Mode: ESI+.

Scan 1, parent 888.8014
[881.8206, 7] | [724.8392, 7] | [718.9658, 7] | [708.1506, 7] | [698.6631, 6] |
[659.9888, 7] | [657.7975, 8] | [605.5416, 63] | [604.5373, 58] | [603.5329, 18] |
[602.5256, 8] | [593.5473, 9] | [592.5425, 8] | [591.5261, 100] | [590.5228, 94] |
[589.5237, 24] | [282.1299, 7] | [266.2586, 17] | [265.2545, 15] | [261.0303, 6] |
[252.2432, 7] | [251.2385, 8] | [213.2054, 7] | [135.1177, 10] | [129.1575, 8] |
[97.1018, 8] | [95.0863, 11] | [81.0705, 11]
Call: Ion formula C56H106NO6+; adduct and structure open. Class: Glycerolipids. RT 19.6 min.
Peaks: 605.5416 C38H71NO4+• | 604.5373 C38H70NO4+ | 591.5261 C37H69NO4+• | 589.5237 C38H69O4+ | 265.2545 C18H33O+ | 251.2385 C17H31O+ | 135.1177 C10H15+ | 97.1018 C7H13+ | 95.0863 C7H11+ | 81.0705 C6H9+

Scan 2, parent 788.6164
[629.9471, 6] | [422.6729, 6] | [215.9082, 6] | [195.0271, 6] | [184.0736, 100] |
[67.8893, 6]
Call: Fragments are those of a phosphatidylcholine. Mass fits PC 36:1, C44H86NO8P, as [M+H]+. Only the total of carbons and double bonds is known. RT 20.3 min.

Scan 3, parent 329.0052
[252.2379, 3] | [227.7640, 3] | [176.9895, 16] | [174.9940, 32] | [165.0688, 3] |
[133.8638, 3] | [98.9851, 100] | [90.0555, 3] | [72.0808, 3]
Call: No annotation. RT 21.0 min.

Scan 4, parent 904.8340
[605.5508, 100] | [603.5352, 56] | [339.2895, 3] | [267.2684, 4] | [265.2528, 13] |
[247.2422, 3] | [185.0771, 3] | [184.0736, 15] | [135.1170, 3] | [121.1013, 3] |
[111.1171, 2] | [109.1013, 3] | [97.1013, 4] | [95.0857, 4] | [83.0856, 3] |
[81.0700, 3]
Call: No annotation. RT 19.8 min.

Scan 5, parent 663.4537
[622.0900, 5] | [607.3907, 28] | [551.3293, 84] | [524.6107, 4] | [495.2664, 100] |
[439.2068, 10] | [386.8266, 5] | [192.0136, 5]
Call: Unassigned. RT 22.7 min.

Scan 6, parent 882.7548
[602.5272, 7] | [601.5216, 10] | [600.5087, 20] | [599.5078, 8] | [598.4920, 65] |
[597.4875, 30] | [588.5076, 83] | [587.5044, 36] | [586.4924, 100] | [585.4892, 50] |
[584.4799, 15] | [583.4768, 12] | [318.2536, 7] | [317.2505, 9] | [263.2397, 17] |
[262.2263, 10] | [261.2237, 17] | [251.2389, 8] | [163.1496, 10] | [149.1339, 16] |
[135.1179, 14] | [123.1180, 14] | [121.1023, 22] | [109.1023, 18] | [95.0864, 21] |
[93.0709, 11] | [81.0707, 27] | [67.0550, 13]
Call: Level 3: TG 53:6 | C56H96O6 | [M+NH4]+. RT 19.2 min.
Peaks: 599.5078 C39H67O4+ | 583.4768 C38H63O4+ | 317.2505 C21H33O2+ | 263.2397 C18H31O+ | 261.2237 C18H29O+ | 251.2389 C17H31O+ | 163.1496 C12H19+ | 149.1339 C11H17+ | 135.1179 C10H15+ | 123.1180 C9H15+ | 121.1023 C9H13+ | 109.1023 C8H13+ | 95.0864 C7H11+ | 93.0709 C7H9+ | 81.0707 C6H9+ | 67.0550 C5H7+

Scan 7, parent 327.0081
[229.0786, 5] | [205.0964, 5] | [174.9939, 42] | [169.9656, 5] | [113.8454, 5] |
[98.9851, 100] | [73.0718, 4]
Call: Ion formula C9H19Cl3O4P+; adduct and structure open. Class: Organic phosphoric acids and derivatives. RT 22.1 min.
Candidates for C9H18Cl3O4P [M+H]+, with the chance of each: Tris(1-chloro-2-propyl)phosphate, CC(CCl)OP(=O)(OC(C)CCl)OC(C)CCl (0.33) | Tris(2-chloropropyl) phosphate, CC(Cl)COP(=O)(OCC(C)Cl)OCC(C)Cl (0.19) | something else (0.48)

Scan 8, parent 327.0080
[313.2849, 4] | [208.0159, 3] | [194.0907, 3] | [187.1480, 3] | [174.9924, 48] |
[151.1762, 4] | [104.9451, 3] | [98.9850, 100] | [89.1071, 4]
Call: Ion formula C9H19Cl3O4P+; adduct and structure open. Class: Organic phosphoric acids and derivatives. RT 22.8 min.
Candidates for C9H18Cl3O4P [M+H]+, with the chance of each: Tris(1-chloro-2-propyl)phosphate, CC(CCl)OP(=O)(OC(C)CCl)OC(C)CCl (0.33) | Tris(2-chloropropyl) phosphate, CC(Cl)COP(=O)(OCC(C)Cl)OCC(C)Cl (0.18) | bis(1-chloropropan-2-yl) 2-chloropropyl phosphate, CC(Cl)COP(=O)(OC(C)CCl)OC(C)CCl (0.04) | something else (0.45)

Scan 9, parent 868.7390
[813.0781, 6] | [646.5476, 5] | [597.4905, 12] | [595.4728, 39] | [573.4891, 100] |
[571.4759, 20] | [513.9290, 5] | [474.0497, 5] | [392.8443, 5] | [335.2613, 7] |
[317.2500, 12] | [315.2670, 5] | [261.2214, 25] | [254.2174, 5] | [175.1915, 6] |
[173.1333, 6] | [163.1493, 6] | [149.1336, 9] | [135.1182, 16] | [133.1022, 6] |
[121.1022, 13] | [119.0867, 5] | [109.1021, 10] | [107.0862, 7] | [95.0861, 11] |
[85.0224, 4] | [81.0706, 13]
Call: triacylglycerol; TG 52:6; C55H94O6; [M+NH4]+. Sum composition; the individual chains are not resolved. RT 19.2 min.
Peaks: 646.5476 C40H72NO5+ | 571.4759 C37H63O4+ | 335.2613 C21H35O3+ | 317.2500 C21H33O2+ | 173.1333 C13H17+ | 163.1493 C12H19+ | 149.1336 C11H17+ | 135.1182 C10H15+ | 133.1022 C10H13+ | 121.1022 C9H13+ | 119.0867 C9H11+ | 109.1021 C8H13+ | 107.0862 C8H11+ | 95.0861 C7H11+ | 81.0706 C6H9+

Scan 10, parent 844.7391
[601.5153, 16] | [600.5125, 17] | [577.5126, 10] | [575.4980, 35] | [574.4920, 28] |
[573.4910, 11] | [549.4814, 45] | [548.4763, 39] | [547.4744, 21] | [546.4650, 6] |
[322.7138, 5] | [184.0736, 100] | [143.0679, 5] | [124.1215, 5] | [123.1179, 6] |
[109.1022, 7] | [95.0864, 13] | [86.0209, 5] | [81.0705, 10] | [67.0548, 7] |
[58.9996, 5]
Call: Formula only (level 4): ion C53H98NO6+; adduct uncertain. RT 19.3 min.
Peaks: 577.5126 C36H67NO4+• | 575.4980 C36H65NO4+• | 573.4910 C37H65O4+ | 549.4814 C34H63NO4+• | 123.1179 C9H15+ | 109.1022 C8H13+ | 95.0864 C7H11+ | 81.0705 C6H9+ | 67.0548 C5H7+

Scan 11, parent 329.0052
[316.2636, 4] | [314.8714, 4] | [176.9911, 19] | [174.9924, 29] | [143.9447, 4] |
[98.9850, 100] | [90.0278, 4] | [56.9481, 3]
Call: Unassigned. RT 20.5 min.

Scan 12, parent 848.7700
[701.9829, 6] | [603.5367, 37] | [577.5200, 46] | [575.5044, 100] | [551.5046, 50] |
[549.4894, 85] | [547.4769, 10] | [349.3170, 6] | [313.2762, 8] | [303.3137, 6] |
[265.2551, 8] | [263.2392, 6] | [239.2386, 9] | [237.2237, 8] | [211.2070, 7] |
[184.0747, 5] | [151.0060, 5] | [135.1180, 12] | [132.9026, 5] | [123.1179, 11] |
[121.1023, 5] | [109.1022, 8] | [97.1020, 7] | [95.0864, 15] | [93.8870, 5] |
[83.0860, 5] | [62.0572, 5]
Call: Lipid: TG 50:2 (C53H98O6, [M+NH4]+). RT 19.6 min.
Peaks: 547.4769 C35H63O4+ | 313.2762 C19H37O3+ | 265.2551 C18H33O+ | 263.2392 C18H31O+ | 239.2386 C16H31O+ | 237.2237 C16H29O+ | 211.2070 C14H27O+ | 135.1180 C10H15+ | 123.1179 C9H15+ | 121.1023 C9H13+ | 109.1022 C8H13+ | 97.1020 C7H13+ | 95.0864 C7H11+ | 83.0860 C6H11+

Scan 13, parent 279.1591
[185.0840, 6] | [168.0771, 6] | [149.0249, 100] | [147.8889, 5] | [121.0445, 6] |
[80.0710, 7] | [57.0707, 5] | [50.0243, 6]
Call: C16H23O4+; most likely C16H22O4 as [M+H]+. No structure assigned. Class: Benzene and substituted derivatives. RT 21.1 min.
Peaks: 149.0249 C8H5O3+ | 57.0707 C4H9+
Candidates for C16H22O4 [M+H]+, with the chance of each: Dibutyl phthalate, CCCCOC(=O)c1ccccc1C(=O)OCCCC (0.30) | Diisobutyl phthalate, CC(C)COC(=O)c1ccccc1C(=O)OCC(C)C (0.13) | MEHP, CCCCC(CC)COC(=O)c1ccccc1C(=O)O (0.03) | something else (0.54)

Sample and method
Source: Komagataella phaffii
Acquired on: Q Exactive HF
Method: reverse phase C18 (HSS T3), positive mode, Q Exactive HF
Extract: lipid extract
Study: Komagataella phaffii lipids RP 27min
Repository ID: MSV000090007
